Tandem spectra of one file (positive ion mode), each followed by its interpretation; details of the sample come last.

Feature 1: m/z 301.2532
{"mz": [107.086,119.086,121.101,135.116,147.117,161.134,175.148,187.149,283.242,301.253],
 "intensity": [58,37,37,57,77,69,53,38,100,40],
 "label": ["C8H11+","C9H11+","C9H13+","C10H15+","C11H15+","","C13H19+","C14H19+","C21H31+","C21H33O+ precursor"]}
-> Composition C21H33O+; not identified further. Likely class: Steroids and steroid derivatives. Observed at 5.2 min.

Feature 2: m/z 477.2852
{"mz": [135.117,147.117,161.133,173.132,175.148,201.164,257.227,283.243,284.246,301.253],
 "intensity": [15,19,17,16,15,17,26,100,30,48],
 "label": ["C10H15+","C11H15+","C12H17+","C13H17+","C13H19+","C15H21+","C19H29+","C21H31+","","C21H33O+"]}
-> Ion formula probably C27H41O7+. Likely class: Steroids and steroid derivatives. Observed at 5.2 min.

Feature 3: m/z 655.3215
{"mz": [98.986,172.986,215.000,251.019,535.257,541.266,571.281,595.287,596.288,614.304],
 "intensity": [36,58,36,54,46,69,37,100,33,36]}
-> No annotation. Observed at 5.1 min.

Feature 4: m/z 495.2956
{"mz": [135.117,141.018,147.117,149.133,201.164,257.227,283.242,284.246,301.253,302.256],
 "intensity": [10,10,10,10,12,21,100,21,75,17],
 "label": ["C10H15+","C6H5O4+","C11H15+","C11H17+","C15H21+","C19H29+","C21H31+","","C21H33O+",""]}
-> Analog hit: 23-carboxy-7-hydroxy-24-norcholan-3-yl b-D-glucopyranosiduronic acid | CC(CCC(=O)O)C1CCC2C3C(O)CC4CC(OC5OC(C(=O)O)C(O)C(O)C5O)CCC4(C)C3CCC12C | [M+H-H2O]+ | delta -56.0262 | -C3H4O. (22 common, 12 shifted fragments) That gives C27H43O8+. The formula is firmer than the structure. Observed at 5.2 min.

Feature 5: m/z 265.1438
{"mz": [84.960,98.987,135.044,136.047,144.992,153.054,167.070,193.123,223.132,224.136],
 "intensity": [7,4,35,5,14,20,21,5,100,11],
 "label": ["","","C8H7O2+","","","C8H9O3+","C9H11O3+","C12H17O2+","C13H19O3+",""]}
-> Composition C15H21O4+; not identified further. Observed at 6.2 min.

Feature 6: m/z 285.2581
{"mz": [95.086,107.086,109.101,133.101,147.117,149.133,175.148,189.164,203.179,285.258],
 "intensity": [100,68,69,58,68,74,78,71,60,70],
 "label": ["C7H11+","C8H11+","C8H13+","C10H13+","C11H15+","C11H17+","C13H19+","C14H21+","C15H23+","C21H33+ precursor"]}
-> Composition C21H33+; not identified further. Possibly formed in the source. Observed at 5.1 min.

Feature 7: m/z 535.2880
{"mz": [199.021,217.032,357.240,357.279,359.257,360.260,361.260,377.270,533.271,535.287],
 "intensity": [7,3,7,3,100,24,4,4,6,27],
 "label": ["C6H8NaO6+","C6H10NaO7+","","C24H37O2+","C21H36NaO3+","","","","","C27H44NaO9+ precursor"]}
-> Level 3: related to the [M+Na]+ ion of a known compound, CC(CCC(=O)O)C1CCC2C3CCC4CC(OC5OC(C(=O)O)C(O)C(O)C5O)CCC4(C)C3CC(O)C12C, with -C3H4O (-56.0262 Da). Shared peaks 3, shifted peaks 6. Likely C27H44O9, observed as [M+Na]+. The scaffold is a hypothesis. Observed at 4.8 min.

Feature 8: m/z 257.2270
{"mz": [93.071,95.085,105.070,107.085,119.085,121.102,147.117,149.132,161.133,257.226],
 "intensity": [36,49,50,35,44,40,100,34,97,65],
 "label": ["","C7H11+","C8H9+","C8H11+","C9H11+","C9H13+","C11H15+","C11H17+","C12H17+","C19H29+ precursor"]}
-> Composition C19H29+; not identified further. Observed at 4.8 min.
Possible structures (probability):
- Androstane-3,17-diol, CC12CCC3C(CCC4CC(O)CCC43C)C1CCC2O as [M+H-2H2O]+ 17%
- CC12CCCC1C1CC=C3CC(O)CCC3(C)C1CC2 as [M+H-H2O]+ 9%
- CC12CCCC=C1CCC1C2CCC2(C)C(O)CCC12 as [M+H-H2O]+ 9%
- something else 65%

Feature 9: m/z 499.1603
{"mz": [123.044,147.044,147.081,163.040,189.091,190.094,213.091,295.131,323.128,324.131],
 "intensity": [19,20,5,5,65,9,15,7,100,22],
 "label": ["C7H7O2+","C9H7O2+","C10H11O+","C9H7O3+","C12H13O2+","","C14H13O2+","","C20H19O4+",""]}
-> Composition C26H27O10+; not identified further. Likely class: Isoflavonoids. Observed at 5.0 min.

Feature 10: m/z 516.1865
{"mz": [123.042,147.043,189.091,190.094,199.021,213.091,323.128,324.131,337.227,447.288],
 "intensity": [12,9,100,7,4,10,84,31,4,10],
 "label": ["","","C12H13O2+","","","C14H13O2+","C20H19O4+","","",""]}
-> Likely formula C26H26O10 ([M+NH4]+, ion C26H30NO10+). Likely class: Isoflavonoids. Observed at 5.0 min.

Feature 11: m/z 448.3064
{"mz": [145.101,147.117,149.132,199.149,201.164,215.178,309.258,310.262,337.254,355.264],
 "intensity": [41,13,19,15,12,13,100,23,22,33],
 "label": ["C11H13+","C11H15+","C11H17+","","C15H21+","","C23H33+","","C24H33O+","C24H35O2+"]}
-> Composition C26H42NO5+; not identified further. Likely class: Steroids and steroid derivatives. Observed at 5.1 min.

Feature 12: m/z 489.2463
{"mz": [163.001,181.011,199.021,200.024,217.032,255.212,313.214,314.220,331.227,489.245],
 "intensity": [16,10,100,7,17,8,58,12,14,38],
 "label": ["C6H4NaO4+","C6H6NaO5+","C6H8NaO6+","","C6H10NaO7+","C19H27+","C19H30NaO2+","","C21H31O3+","C25H38NaO8+ precursor"]}
-> Androsterone glucuronide, CC12CCC3C(CCC4CC(OC5OC(C(=O)O)C(O)C(O)C5O)CCC43C)C1CCC2=O or a close isomer (C25H38O8, [M+Na]+). Likely class: Steroids and steroid derivatives. Observed at 4.8 min.
Possible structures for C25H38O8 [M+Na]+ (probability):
- Androsterone glucuronide, CC12CCC3C(CCC4CC(OC5OC(C(=O)O)C(O)C(O)C5O)CCC43C)C1CCC2=O 45%
- 5alpha-dihydrotestosterone 17-O-(beta-glucuronate), CC12CCC(=O)CC1CCC1C2CCC2(C)C(OC3OC(C(=O)O)C(O)C(O)C3O)CCC12 6%
- something else 49%

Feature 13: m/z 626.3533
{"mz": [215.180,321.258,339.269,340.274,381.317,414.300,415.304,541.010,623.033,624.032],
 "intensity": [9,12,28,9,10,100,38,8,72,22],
 "label": ["C16H23+","C24H33+","C24H35O+","","","C26H40NO3+","","","",""]}
-> Likely formula C32H51NO11 ([M+H]+, ion C32H52NO11+). Likely class: Steroids and steroid derivatives. Observed at 4.8 min.
Possible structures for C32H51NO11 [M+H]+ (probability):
- Glycochenodeoxycholic acid 3-glucuronide, CC(CCC(=O)NCC(=O)O)C1CCC2C3C(O)CC4CC(OC5OC(C(=O)O)C(O)C(O)C5O)CCC4(C)C3CCC12C 23%
- CC(CCC(=O)NCC(=O)O)C1CCC2C3CCC4CC(OC5OC(C(=O)O)C(O)C(O)C5O)CCC4(C)C3CC(O)C12C (in silico) 13%
- something else 64%

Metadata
Organism: Homo sapiens
Mass spectrometer: maXis
Run details: treatment: after probiotic supplement; clinical group: pregnant; method: C18 RP-UHPLC, positive, Bruker maXis Impact; material: urine
Project: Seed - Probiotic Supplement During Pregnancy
